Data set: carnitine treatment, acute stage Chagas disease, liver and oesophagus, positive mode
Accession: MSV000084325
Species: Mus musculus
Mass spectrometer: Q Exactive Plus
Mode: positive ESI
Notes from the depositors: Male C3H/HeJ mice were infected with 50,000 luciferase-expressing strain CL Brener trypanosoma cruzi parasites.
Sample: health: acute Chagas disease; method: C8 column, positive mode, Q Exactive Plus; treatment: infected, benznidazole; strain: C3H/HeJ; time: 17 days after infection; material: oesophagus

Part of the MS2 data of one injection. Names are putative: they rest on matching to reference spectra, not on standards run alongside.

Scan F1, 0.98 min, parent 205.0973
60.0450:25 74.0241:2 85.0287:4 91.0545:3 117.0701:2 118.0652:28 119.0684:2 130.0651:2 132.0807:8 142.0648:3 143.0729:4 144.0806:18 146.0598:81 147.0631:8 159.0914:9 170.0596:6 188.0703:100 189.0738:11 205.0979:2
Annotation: [M+H]+, C11H12N2O2, NC(Cc1c[nH]c2ccccc12)C(=O)O, Tryptophan [level 2] Alternative with the same formula: O=C(O)CNCc1c[nH]c2ccccc12.
Annotated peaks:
- 74.0241: C2H4NO2+ loss of C9H9N
- 91.0545: C7H7+ loss of C4H6N2O2
- 117.0701: C9H9+ loss of C2H4N2O2
- 118.0652: C8H8N+ loss of C3H5NO2
- 130.0651: C9H8N+ loss of C2H5NO2
- 132.0807: C9H10N+ loss of C2H3NO2
- 142.0648: C10H8N+ loss of CH5NO2
- 144.0806: C10H10N+ loss of CH3NO2
- 146.0598: C9H8NO+ loss of C2H5NO
- 159.0914: C10H11N2+ loss of CH2O2
- 170.0596: C11H8NO+ loss of H2O + NH3
- 188.0703: C11H10NO2+ loss of NH3
- 205.0979: C11H13N2O2+ (precursor)

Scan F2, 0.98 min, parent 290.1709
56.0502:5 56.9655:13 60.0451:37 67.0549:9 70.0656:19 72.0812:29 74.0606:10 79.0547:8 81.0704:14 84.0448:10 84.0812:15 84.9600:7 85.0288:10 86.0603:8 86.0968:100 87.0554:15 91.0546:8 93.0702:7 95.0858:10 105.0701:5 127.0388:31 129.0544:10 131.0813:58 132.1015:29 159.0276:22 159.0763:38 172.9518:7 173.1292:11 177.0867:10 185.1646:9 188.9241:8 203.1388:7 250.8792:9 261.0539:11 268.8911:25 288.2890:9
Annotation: C12H24N3O5+; most likely C12H23N3O5 as [M+H]+. No structure assigned. Estimated probability 0.99.
Annotated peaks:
- 56.0502: C3H6N+
- 60.0451: C2H6NO+
- 67.0549: C5H7+
- 70.0656: C4H8N+
- 72.0812: C4H10N+
- 74.0606: C3H8NO+
- 79.0547: C6H7+
- 81.0704: C6H9+
- 84.0448: C4H6NO+
- 84.0812: C5H10N+
- 85.0288: C4H5O2+
- 86.0603: C4H8NO+
- 86.0968: C5H12N+
- 87.0554: C3H7N2O+
- 91.0546: C7H7+ loss of C5H17N3O5
- 93.0702: C7H9+ loss of C5H15N3O5
- 95.0858: C7H11+ loss of C5H13N3O5
- 105.0701: C8H9+ loss of C4H15N3O5
- 127.0388: C6H7O3+ loss of C6H17N3O2
- 129.0544: C6H9O3+ loss of C6H15N3O2
- 131.0813: C5H11N2O2+ loss of C7H13NO3
- 132.1015: C6H14NO2+ loss of C6H10N2O3
- 159.0276: C4H5N3O4+•
- 159.0763: C6H11N2O3+ loss of C6H13NO2
- 173.1292: C8H17N2O2+ loss of C4H7NO3
- 177.0867: C6H13N2O4+ loss of C6H11NO
- 185.1646: C10H21N2O+ loss of C2H3NO4
- 203.1388: C9H19N2O3+ loss of C3H5NO2
Ranked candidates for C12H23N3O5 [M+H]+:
- Ser-Ala-Ile, CCC(C)C(NC(=O)C(C)NC(=O)C(N)CO)C(=O)O 0.24
- Ser-Ala-Leu, CC(C)CC(NC(=O)C(C)NC(=O)C(N)CO)C(=O)O 0.06
- none of these 0.70

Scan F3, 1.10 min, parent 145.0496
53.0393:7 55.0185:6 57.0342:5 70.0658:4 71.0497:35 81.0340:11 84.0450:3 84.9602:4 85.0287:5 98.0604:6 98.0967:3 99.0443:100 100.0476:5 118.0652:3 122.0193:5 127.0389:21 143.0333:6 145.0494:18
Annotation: The ion is C6H9O4+. Estimated probability 1.00.
Annotated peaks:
- 53.0393: C4H5+ loss of C2H4O4
- 55.0185: C3H3O+ loss of C3H6O3
- 57.0342: C3H5O+ loss of C3H4O3
- 71.0497: C4H7O+ loss of C2H2O3
- 81.0340: C5H5O+ loss of CH2O2 + H2O
- 85.0287: C4H5O2+ loss of C2H4O2
- 99.0443: C5H7O2+ loss of CH2O2
- 127.0389: C6H7O3+ loss of H2O
- 145.0494: C6H9O4+ (precursor)

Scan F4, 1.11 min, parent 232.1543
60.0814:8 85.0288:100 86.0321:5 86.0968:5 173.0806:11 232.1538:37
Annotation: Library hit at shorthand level: CAR 4:0 | C11H21NO4 | [M+H]+. The spectrum gives chain length, not branching or attachment site.
Annotated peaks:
- 60.0814: C3H10N+ loss of C8H12O4
- 85.0288: C4H5O2+ loss of C7H17NO2
- 173.0806: C8H13O4+ loss of C3H9N
- 232.1538: C11H22NO4+ (precursor)

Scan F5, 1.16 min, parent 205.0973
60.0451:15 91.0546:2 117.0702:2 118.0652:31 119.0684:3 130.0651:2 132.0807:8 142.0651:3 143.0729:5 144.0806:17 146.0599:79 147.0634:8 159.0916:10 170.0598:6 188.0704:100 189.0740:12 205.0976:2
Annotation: Level 2: Tryptophan | C11H12N2O2 | [M+H]+ | NC(Cc1c[nH]c2ccccc12)C(=O)O.
Annotated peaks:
- 91.0546: C7H7+ loss of C4H6N2O2
- 117.0702: C9H9+ loss of C2H4N2O2
- 118.0652: C8H8N+ loss of C3H5NO2
- 130.0651: C9H8N+ indolylmethyl (quinolinium)
- 132.0807: C9H10N+ loss of C2H3NO2
- 142.0651: C10H8N+ loss of CH5NO2
- 144.0806: C10H10N+ loss of CH3NO2
- 146.0599: C9H8NO+ loss of C2H5NO
- 159.0916: C10H11N2+ tryptophan immonium
- 170.0598: C11H8NO+ loss of H2O + NH3
- 188.0704: C11H10NO2+ loss of NH3
- 205.0976: C11H13N2O2+ (precursor)

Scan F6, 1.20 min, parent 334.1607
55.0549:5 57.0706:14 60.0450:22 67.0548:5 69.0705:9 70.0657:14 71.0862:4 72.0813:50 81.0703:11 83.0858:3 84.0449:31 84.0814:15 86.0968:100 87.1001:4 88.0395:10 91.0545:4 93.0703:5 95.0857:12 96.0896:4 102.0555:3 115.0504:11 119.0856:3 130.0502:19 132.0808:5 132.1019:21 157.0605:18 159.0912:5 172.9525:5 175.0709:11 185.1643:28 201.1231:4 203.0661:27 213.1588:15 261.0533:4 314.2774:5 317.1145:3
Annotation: C13H24N3O7+; most likely C13H23N3O7 as [M+H]+. No structure assigned. Estimated probability 0.93.
Annotated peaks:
- 55.0549: C4H7+
- 57.0706: C4H9+
- 60.0450: C2H6NO+
- 67.0548: C5H7+
- 69.0705: C5H9+
- 70.0657: C4H8N+
- 72.0813: C4H10N+
- 81.0703: C6H9+
- 84.0449: C4H6NO+
- 84.0814: C5H10N+
- 86.0968: C5H12N+
- 88.0395: C3H6NO2+
- 93.0703: C7H9+
- 95.0857: C7H11+
- 115.0504: C4H7N2O2+
- 130.0502: C5H8NO3+
- 132.0808: C9H10N+
- 132.1019: C6H14NO2+
- 157.0605: C6H9N2O3+ loss of C7H15NO4
- 159.0912: C10H11N2+ loss of C3H13NO7
- 175.0709: C6H11N2O4+ loss of C7H13NO3
- 185.1643: C10H21N2O+ loss of C3H3NO6
- 203.0661: C7H11N2O5+ loss of C6H13NO2

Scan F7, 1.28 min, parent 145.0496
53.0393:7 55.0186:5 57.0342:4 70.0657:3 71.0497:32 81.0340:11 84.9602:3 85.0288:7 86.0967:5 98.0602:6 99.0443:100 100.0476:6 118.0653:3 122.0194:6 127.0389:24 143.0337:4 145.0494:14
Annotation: The ion is C6H9O4+. Estimated probability 1.00.
Annotated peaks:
- 53.0393: C4H5+ loss of C2H4O4
- 55.0186: C3H3O+ loss of C3H6O3
- 71.0497: C4H7O+ loss of C2H2O3
- 81.0340: C5H5O+ loss of CH2O2 + H2O
- 85.0288: C4H5O2+ loss of C2H4O2
- 99.0443: C5H7O2+ loss of CH2O2
- 127.0389: C6H7O3+ loss of H2O
- 145.0494: C6H9O4+ (precursor)

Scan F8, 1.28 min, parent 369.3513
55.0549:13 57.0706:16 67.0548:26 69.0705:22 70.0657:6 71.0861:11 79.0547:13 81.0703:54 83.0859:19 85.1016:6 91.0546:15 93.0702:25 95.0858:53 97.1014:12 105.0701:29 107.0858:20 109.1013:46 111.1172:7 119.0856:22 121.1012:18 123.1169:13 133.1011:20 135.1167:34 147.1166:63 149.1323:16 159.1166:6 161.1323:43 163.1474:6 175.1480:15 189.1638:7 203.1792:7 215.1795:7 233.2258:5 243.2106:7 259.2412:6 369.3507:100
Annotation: The ion is C27H45+. Estimated probability 1.00.
Annotated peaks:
- 55.0549: C4H7+
- 57.0706: C4H9+
- 67.0548: C5H7+
- 69.0705: C5H9+
- 71.0861: C5H11+
- 79.0547: C6H7+
- 81.0703: C6H9+
- 83.0859: C6H11+
- 85.1016: C6H13+
- 91.0546: C7H7+
- 93.0702: C7H9+
- 95.0858: C7H11+
- 97.1014: C7H13+
- 105.0701: C8H9+
- 107.0858: C8H11+
- 109.1013: C8H13+
- 111.1172: C8H15+
- 119.0856: C9H11+
- 123.1169: C9H15+
- 133.1011: C10H13+
- 135.1167: C10H15+
- 147.1166: C11H15+
- 149.1323: C11H17+
- 159.1166: C12H15+
- 161.1323: C12H17+
- 175.1480: C13H19+ loss of C14H26
- 189.1638: C14H21+ loss of C13H24
- 203.1792: C15H23+ loss of C12H22
- 215.1795: C16H23+ loss of C11H22
- 243.2106: C18H27+ loss of C9H18
- 369.3507: C27H45+ (precursor)

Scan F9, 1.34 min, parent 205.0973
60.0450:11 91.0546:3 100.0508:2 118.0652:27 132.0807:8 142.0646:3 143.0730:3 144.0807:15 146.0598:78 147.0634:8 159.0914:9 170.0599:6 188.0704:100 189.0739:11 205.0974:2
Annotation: [M+H]+ of Tryptophan (C11H12N2O2); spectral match. NC(Cc1c[nH]c2ccccc12)C(=O)O Could also be O=C(O)CNCc1c[nH]c2ccccc12.
Annotated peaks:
- 91.0546: C7H7+ loss of C4H6N2O2
- 118.0652: C8H8N+ loss of C3H5NO2
- 132.0807: C9H10N+ loss of C2H3NO2
- 142.0646: C10H8N+ loss of CH5NO2
- 144.0807: C10H10N+ loss of CH3NO2
- 146.0598: C9H8NO+ loss of C2H5NO
- 159.0914: C10H11N2+ loss of CH2O2
- 170.0599: C11H8NO+ loss of H2O + NH3
- 188.0704: C11H10NO2+ loss of NH3
- 205.0974: C11H13N2O2+ (precursor)

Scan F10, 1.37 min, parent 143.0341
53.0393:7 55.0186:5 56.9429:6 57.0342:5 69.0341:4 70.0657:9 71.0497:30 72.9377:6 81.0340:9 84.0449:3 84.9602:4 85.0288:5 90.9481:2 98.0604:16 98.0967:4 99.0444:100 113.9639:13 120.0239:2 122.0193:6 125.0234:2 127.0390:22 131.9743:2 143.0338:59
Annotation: The ion is C6H7O4+. Estimated probability 0.98.
Annotated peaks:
- 53.0393: C4H5+ loss of C2H2O4
- 55.0186: C3H3O+ loss of C3H4O3
- 57.0342: C3H5O+ loss of C3H2O3
- 69.0341: C4H5O+ loss of C2H2O3
- 71.0497: C4H7O+ loss of C2O3
- 81.0340: C5H5O+ loss of CH2O3
- 85.0288: C4H5O2+ loss of C2H2O2
- 99.0444: C5H7O2+ loss of CO2
- 143.0338: C6H7O4+ (precursor)

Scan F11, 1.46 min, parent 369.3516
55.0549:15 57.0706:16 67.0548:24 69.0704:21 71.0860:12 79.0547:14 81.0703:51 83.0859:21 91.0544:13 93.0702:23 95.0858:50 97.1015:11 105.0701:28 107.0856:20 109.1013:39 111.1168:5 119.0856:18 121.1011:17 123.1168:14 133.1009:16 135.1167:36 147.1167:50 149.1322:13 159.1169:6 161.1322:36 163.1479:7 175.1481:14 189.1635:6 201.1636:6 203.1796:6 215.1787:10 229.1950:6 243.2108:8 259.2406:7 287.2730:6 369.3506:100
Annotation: The ion is C27H45+. Estimated probability 1.00.
Annotated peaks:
- 55.0549: C4H7+
- 57.0706: C4H9+
- 67.0548: C5H7+
- 69.0704: C5H9+
- 71.0860: C5H11+
- 79.0547: C6H7+
- 81.0703: C6H9+
- 83.0859: C6H11+
- 91.0544: C7H7+
- 93.0702: C7H9+
- 95.0858: C7H11+
- 97.1015: C7H13+
- 105.0701: C8H9+
- 107.0856: C8H11+
- 109.1013: C8H13+
- 111.1168: C8H15+
- 119.0856: C9H11+
- 123.1168: C9H15+
- 133.1009: C10H13+
- 135.1167: C10H15+
- 147.1167: C11H15+
- 149.1322: C11H17+
- 159.1169: C12H15+
- 161.1322: C12H17+
- 163.1479: C12H19+
- 175.1481: C13H19+ loss of C14H26
- 189.1635: C14H21+ loss of C13H24
- 201.1636: C15H21+ loss of C12H24
- 203.1796: C15H23+ loss of C12H22
- 229.1950: C17H25+ loss of C10H20
- 243.2108: C18H27+ loss of C9H18
- 287.2730: C21H35+ loss of C6H10
- 369.3506: C27H45+ (precursor)

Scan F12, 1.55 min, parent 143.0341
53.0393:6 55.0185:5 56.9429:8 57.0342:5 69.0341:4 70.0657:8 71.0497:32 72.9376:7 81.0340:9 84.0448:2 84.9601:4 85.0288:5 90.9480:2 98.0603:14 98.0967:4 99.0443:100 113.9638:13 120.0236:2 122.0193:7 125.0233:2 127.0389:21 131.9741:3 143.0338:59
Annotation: The ion is C6H7O4+. Estimated probability 0.98.
Annotated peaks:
- 53.0393: C4H5+ loss of C2H2O4
- 55.0185: C3H3O+ loss of C3H4O3
- 57.0342: C3H5O+ loss of C3H2O3
- 71.0497: C4H7O+ loss of C2O3
- 81.0340: C5H5O+ loss of CH2O3
- 85.0288: C4H5O2+ loss of C2H2O2
- 99.0443: C5H7O2+ loss of CO2
- 143.0338: C6H7O4+ (precursor)

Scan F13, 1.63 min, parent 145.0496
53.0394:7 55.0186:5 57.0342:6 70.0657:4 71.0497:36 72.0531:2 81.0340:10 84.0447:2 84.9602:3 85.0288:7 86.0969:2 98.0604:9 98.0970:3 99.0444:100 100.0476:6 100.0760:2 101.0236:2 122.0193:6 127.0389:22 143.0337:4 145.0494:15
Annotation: The ion is C6H9O4+. Estimated probability 1.00.
Annotated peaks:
- 53.0394: C4H5+ loss of C2H4O4
- 55.0186: C3H3O+ loss of C3H6O3
- 57.0342: C3H5O+ loss of C3H4O3
- 71.0497: C4H7O+ loss of C2H2O3
- 81.0340: C5H5O+ loss of CH2O2 + H2O
- 85.0288: C4H5O2+ loss of C2H4O2
- 99.0444: C5H7O2+ loss of CH2O2
- 127.0389: C6H7O3+ loss of H2O
- 145.0494: C6H9O4+ (precursor)

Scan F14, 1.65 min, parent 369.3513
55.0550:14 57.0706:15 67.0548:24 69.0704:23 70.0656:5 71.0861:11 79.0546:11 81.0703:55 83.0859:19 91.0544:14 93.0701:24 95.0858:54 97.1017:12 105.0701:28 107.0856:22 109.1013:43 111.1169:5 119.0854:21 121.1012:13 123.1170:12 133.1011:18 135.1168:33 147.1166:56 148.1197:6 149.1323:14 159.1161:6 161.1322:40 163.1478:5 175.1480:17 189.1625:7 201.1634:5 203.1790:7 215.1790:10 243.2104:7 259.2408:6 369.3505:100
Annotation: The ion is C27H45+. Estimated probability 1.00.
Annotated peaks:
- 55.0550: C4H7+
- 57.0706: C4H9+
- 67.0548: C5H7+
- 69.0704: C5H9+
- 71.0861: C5H11+
- 79.0546: C6H7+
- 81.0703: C6H9+
- 83.0859: C6H11+
- 91.0544: C7H7+
- 93.0701: C7H9+
- 95.0858: C7H11+
- 97.1017: C7H13+
- 105.0701: C8H9+
- 107.0856: C8H11+
- 109.1013: C8H13+
- 111.1169: C8H15+
- 119.0854: C9H11+
- 123.1170: C9H15+
- 133.1011: C10H13+
- 135.1168: C10H15+
- 147.1166: C11H15+
- 149.1323: C11H17+
- 161.1322: C12H17+
- 163.1478: C12H19+
- 175.1480: C13H19+ loss of C14H26
- 201.1634: C15H21+ loss of C12H24
- 203.1790: C15H23+ loss of C12H22
- 215.1790: C16H23+ loss of C11H22
- 243.2104: C18H27+ loss of C9H18
- 369.3505: C27H45+ (precursor)

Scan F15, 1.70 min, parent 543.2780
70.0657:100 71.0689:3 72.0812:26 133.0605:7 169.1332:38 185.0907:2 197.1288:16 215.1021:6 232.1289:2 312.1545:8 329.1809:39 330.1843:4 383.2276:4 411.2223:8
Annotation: C23H39N6O9+; most likely C23H38N6O9 as [M+H]+. No structure assigned. Estimated probability 0.99.
Annotated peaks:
- 70.0657: C4H8N+
- 72.0812: C4H10N+
- 133.0605: C4H9N2O3+
- 169.1332: C9H17N2O+
- 197.1288: C10H17N2O2+
- 329.1809: C13H29O9+
- 383.2276: C17H35O9+ loss of C6H4N6
Ranked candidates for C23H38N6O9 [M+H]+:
- CC(C)C(N)C(=O)NC(CC(=O)O)C(=O)N1CCCC1C(=O)NC(C(=O)NC(CC(N)=O)C(=O)O)C(C)C (in silico) 0.20
- none of these 0.80

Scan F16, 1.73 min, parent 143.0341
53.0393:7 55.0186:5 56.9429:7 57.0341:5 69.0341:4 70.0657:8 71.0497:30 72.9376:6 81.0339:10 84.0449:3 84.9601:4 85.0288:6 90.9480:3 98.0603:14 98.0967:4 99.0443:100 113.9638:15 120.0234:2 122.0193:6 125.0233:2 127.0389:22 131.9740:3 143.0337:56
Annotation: The ion is C6H7O4+. Estimated probability 0.98.
Annotated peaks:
- 53.0393: C4H5+ loss of C2H2O4
- 55.0186: C3H3O+ loss of C3H4O3
- 57.0341: C3H5O+ loss of C3H2O3
- 71.0497: C4H7O+ loss of C2O3
- 81.0339: C5H5O+ loss of CH2O3
- 85.0288: C4H5O2+ loss of C2H2O2
- 99.0443: C5H7O2+ loss of CO2
- 143.0337: C6H7O4+ (precursor)

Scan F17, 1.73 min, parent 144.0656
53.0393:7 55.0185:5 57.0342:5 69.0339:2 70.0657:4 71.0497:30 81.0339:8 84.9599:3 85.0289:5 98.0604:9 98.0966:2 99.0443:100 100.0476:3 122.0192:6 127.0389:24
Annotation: The ion is C6H10NO3+. Estimated probability 1.00.
Annotated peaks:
- 53.0393: C4H5+ loss of C2H5NO3
- 55.0185: C3H3O+ loss of C3H7NO2
- 57.0342: C3H5O+ loss of C3H5NO2
- 71.0497: C4H7O+ loss of C2H3NO2
- 81.0339: C5H5O+ loss of CH5NO2
- 85.0289: C4H5O2+ loss of C2H5NO
- 99.0443: C5H7O2+ loss of CH3NO
- 127.0389: C6H7O3+ loss of NH3

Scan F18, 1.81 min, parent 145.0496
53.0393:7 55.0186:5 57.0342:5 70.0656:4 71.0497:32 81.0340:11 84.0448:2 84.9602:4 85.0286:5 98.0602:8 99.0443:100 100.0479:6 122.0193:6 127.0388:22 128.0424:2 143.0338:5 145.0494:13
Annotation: The ion is C6H9O4+. Estimated probability 1.00.
Annotated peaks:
- 53.0393: C4H5+ loss of C2H4O4
- 55.0186: C3H3O+ loss of C3H6O3
- 57.0342: C3H5O+ loss of C3H4O3
- 71.0497: C4H7O+ loss of C2H2O3
- 81.0340: C5H5O+ loss of CH2O2 + H2O
- 85.0286: C4H5O2+ loss of C2H4O2
- 99.0443: C5H7O2+ loss of CH2O2
- 127.0388: C6H7O3+ loss of H2O
- 145.0494: C6H9O4+ (precursor)
